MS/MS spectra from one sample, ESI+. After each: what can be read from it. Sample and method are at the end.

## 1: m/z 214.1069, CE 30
strong (>30%): 70.0657 [C4H8N+] 116.0707 [C5H10NO2+] 141.0782 214.1068 [precursor]
medium (5-30%): 71.0690 141.0001 142.0868 [C7H12NO2+] 158.0270 168.1016 [C9H14NO2+]
weak (<5%): 95.0493 [C6H7O+] 140.0704 149.9405 154.0626
Annotation: C10H16NO4+; most likely C10H15NO4 as [M+H]+. No structure assigned. RT = 2.7 min

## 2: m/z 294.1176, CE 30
strong (>30%): 86.0968 [C5H12N+] 159.0276 230.1025 [C10H16NO5+] 230.1381 248.1129 [C10H18NO6+] 258.0976 [C11H16NO6+] 258.1340 276.1086 [C11H18NO7+] 276.1446
medium (5-30%): 72.0814 [C4H10N+] 88.0401 [C3H6NO2+] 97.0291 [C5H5O2+] 118.0869 [C5H12NO2+] 127.0395 [C6H7O3+] 132.1018 [C6H14NO2+] 133.0321 144.1020 [C7H14NO2+] 212.0914 [C10H14NO4+] 212.1277 248.1494 294.1180 [precursor]
weak (<5%): 114.0918 143.0575 161.0688 259.1004 277.1119 277.1476
Annotation: C11H20NO8+; most likely C11H19NO8 as [M+H]+. No structure assigned. Likely class: Carboxylic acids and derivatives. RT = 2.7 min

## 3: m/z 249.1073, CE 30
strong (>30%): 231.0972 [C9H15N2O5+]
medium (5-30%): 72.0449 [C3H6NO+] 98.0603 [C5H8NO+] 144.0652 [C6H10NO3+] 160.0603 [C6H10NO4+] 172.0600 [C7H10NO4+] 186.0759 [C8H12NO4+] 190.0707 [C7H12NO5+] 232.0811 [C9H14NO6+]
weak (<5%): 158.0813 161.0957 168.0660 189.0911
Annotation: C9H17N2O6+; most likely C9H16N2O6 as [M+H]+. No structure assigned. RT = 2.8 min

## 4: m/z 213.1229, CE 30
strong (>30%): 70.0657 [C4H8N+] 116.0707 [C5H10NO2+] 213.1231 [precursor]
medium (5-30%): 141.0004 154.0624 [C8H10O3+•] 158.0268
weak (<5%): 57.0705 95.0495 [C6H7O+] 149.9402 185.0709 195.0772
Annotation: C10H17N2O3+; most likely C10H16N2O3 as [M+H]+. No structure assigned. Likely class: Carboxylic acids and derivatives. RT = 2.9 min.
Ranked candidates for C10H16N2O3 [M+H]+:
- Pro-Pro, O=C(O)C1CCCN1C(=O)C1CCCN1 0.35
- not listed 0.65

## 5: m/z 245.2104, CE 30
strong (>30%): 57.0706 [C4H9+] 113.0347 171.1380 [C10H19O2+]
medium (5-30%): 70.0657 86.0968 99.1171 [C7H15+] 112.0513 120.0805 228.1219
weak (<5%): 57.0346 69.0707 [C5H9+] 72.0814 80.1004 84.0448 98.0605 177.9586 182.0834
Annotation: C14H29O3+; most likely C14H28O3 as [M+H]+. No structure assigned. RT = 2.9 min.
Ranked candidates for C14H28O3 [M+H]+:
- 2-butoxyethyl 2-ethylhexanoate, CCCCOCCOC(=O)C(CC)CCCC 0.11
- CCCCOCCOC(=O)C(CCC)CCC (in silico) 0.03
- not listed 0.86

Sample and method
Source: Mus musculus
Acquired on: Thermo Q Exactive Orbitrap
Time: day 21 after surgery
Strain: C57BL/6
Material: kidney
Method: positive mode
Treatment: unilateral ischemia-reperfusion (UIR)
Run details: surgery: UIR
Dataset: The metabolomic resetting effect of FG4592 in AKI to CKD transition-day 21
